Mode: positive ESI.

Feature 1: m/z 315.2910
strong (>30%): 135.1164 [C10H15+ loss of C9H24O3] 121.1008 [C9H13+ loss of C10H26O3] 149.1321 [C11H17+ loss of C8H22O3] 107.0861 [C8H11+] 95.0863 109.1013 [C8H13+] 247.2418 [C18H31+ loss of CH8O3] 93.0701 [C7H9+] 265.2506
medium (5-30%): 111.0803 [C7H11O+] 97.0653 [C6H9O+] 191.1789 97.1019 [C7H13+] 163.1464
ID: C19H39O3+; most likely C19H38O3 as [M+H]+. No structure assigned. Likely class: Fatty Acyls. Retention 11.2 min.

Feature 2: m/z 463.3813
strong (>30%): 165.0907 [C10H13O2+]
medium (5-30%): 205.1219 [C13H17O2+] 191.1059 [C12H15O2+] 177.0910 [C11H13O2+] 203.1062 [C13H15O2+] 427.3570 [C29H47O2+ loss of 2 H2O] 149.0955 [C10H13O+] 166.0944 163.1114 [C11H15O+] 219.1379 [C14H19O2+] 231.1369 [C15H19O2+] 175.1120 [C12H15O+]
weak (<5%): 203.1418 [C14H19O+] 217.1214 [C14H17O2+]
ID: C29H51O4+; most likely C29H50O4 as [M+H]+. No structure assigned. Likely class: Prenol lipids. Retention 11.7 min.
Candidates for C29H50O4 [M+H]+, with the chance of each: Cc1c(C)c2c(c(C)c1O)CCC(C)(CCCC(C)CCCC(C)(O)CCCC(C)(C)O)O2, p=22% | Cc1c(C)c2c(c(C)c1O)CCC(C)(CCCC(C)CC(O)CC(C)CCCC(C)(C)O)O2, p=5% | CC1=C(C)C(=O)C(CCC(C)(O)CCCC(C)CCCC(C)CCCC(C)CO)=C(C)C1=O, p=4% | none of these, p=69%

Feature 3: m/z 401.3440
strong (>30%): 137.0593 [C8H9O2+] 177.0906 [C11H13O2+]
medium (5-30%): 191.1062 [C12H15O2+] 163.0750 [C10H11O2+] 138.0626 109.0647 [C7H9O+]
weak (<5%): 151.0751 [C9H11O2+] 178.0939 149.0953 121.0650 192.1096 164.0785 159.0789
ID: Composition C27H45O2+; not identified further. Likely class: Prenol lipids. Retention 11.9 min.

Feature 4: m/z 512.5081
strong (>30%): 256.2625 [C16H34NO+] 283.2627 [C18H35O2+]
medium (5-30%): 512.5042 [precursor] 284.2649 257.2666 274.2708
weak (<5%): 102.0920 88.0764 275.2792 285.2779 258.2567 165.0858 95.0810
ID: Composition C32H66NO3+; not identified further. Retention 12.4 min.

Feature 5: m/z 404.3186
strong (>30%): 120.0806 [C8H10N+]
medium (5-30%): 166.0854 [C9H12NO2+] 121.0852 103.0547 [C8H7+] 137.0601 177.0925 117.9606
weak (<5%): 121.0619 167.0854 [C13H11+] 149.0924 247.9453 150.9579 145.1009 161.1281
ID: Level 3: C25H41NO3 | [M+H]+ | Phe-C16:0 or isomer | CCCCCCCCCCCCCCCC(=O)NC(Cc1ccccc1)C(=O)O The isomer PABA-C18:0 fits about as well. Retention 11.5 min.

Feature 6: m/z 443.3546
strong (>30%): 165.0910 [C10H13O2+]
medium (5-30%): 149.0972 205.1200 177.0919 175.1101 166.0983 137.0963 [C9H13O+] 219.1409 191.1033 189.1277 [C13H17O+] 187.1139 121.0988 203.1009 165.0537 [C9H9O3+]
ID: Composition C29H47O3+; not identified further. Likely class: Prenol lipids. Retention 12.4 min.

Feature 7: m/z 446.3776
strong (>30%): 165.0906 [C10H13O2+] 428.3636 [C27H46N3O+ loss of H2O] 164.0830 [C10H12O2+•]
medium (5-30%): 205.1221 [C13H17O2+] 429.3660 166.0946 203.1065 [C13H15O2+] 177.0901 [C11H13O2+] 191.1068 [C12H15O2+] 149.0961 [C10H13O+]
weak (<5%): 163.1126 137.0946 136.0883 189.0884
ID: Formula C27H47N3O2 ([M+H]+), rings plus double bonds: 6. No structure assigned. Retention 13.2 min.

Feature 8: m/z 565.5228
strong (>30%): 265.2518 [C18H33O+] 247.2414 [C18H31+] 135.1173 [C10H15+] 149.1307
medium (5-30%): 163.1472 [C12H19+] 121.1012 [C9H13+] 153.1258 191.1789 [C14H23+] 266.2535 109.1022 529.4938 107.0856 [C8H11+] 248.2426 139.1088
ID: Composition C36H69O4+; not identified further. Likely class: Fatty Acyls. Retention 11.8 min.

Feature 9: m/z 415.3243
strong (>30%): 253.1942 [C19H25+ loss of C8H18O3] 271.2046 [C19H27O+ loss of C8H16O2] 157.1010 [C12H13+]
medium (5-30%): 159.1167 [C12H15+] 147.1171 [C11H15+] 175.1118 [C12H15O+] 254.1980 149.0975 145.1006 [C11H13+] 133.0996 197.1325 [C15H17+] 272.2077 137.0580 273.2206
ID: Formula C27H42O3, ion [M+H]+. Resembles diosgenin (CC1CCC2(OC1)OC1CC3C4CC=C5CC(O)CCC5(C)C4CCC3(C)C1C2C) but not peak for peak; possibly an isomer. Class: Lipids and lipid-like molecules > Prenol lipids. Retention 12.0 min.

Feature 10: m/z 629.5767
strong (>30%): 297.2781 [C19H37O2+] 265.2516 [C18H33O+] 247.2416 [C18H31+]
medium (5-30%): 298.2806 266.2555 149.1324 [C11H17+] 248.2449 135.1162 [C10H15+] 163.1479 [C12H19+] 177.1631 [C13H21+] 121.1011 [C9H13+] 191.1792 [C14H23+] 139.1114 [C9H15O+] 181.1582 [C12H21O+]
ID: Composition C38H77O6+; not identified further. Likely class: Fatty Acyls. Retention 11.2 min.

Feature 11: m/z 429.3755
strong (>30%): 149.0960 [C10H13O+] 165.0904 [C10H13O2+]
medium (5-30%): 150.1012 203.1060 [C13H15O2+] 151.0752 [C9H11O2+] 205.1183 265.2674 189.1280 [C13H17O+] 264.2675 219.1391 147.1189 121.0973 166.0879 123.1153
ID: Composition C29H49O2+; not identified further. Retention 12.1 min.

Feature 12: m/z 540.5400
strong (>30%): 284.2948 [C18H38NO+] 283.2625 [C18H35O2+] 540.5327 [precursor] 256.2626 [C16H34NO+] 311.2928 [C20H39O2+]
medium (5-30%): 285.2981 257.2684 312.2932 274.2802 102.0880 302.3004 538.3099 537.3127
weak (<5%): 256.2178
ID: Composition C34H70NO3+; not identified further. Retention 13.5 min.

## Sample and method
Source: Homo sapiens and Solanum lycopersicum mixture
Instrument: maXis
Preparation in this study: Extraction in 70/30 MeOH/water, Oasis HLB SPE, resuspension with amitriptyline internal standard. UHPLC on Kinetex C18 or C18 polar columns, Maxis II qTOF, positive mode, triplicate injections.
This injection: extract: 70/30 methanol/water, SPE Oasis HLB; serum percent: 0; material: mixture of human serum (NIST SRM 1950), human fecal extracts and tomato seedling extract
Data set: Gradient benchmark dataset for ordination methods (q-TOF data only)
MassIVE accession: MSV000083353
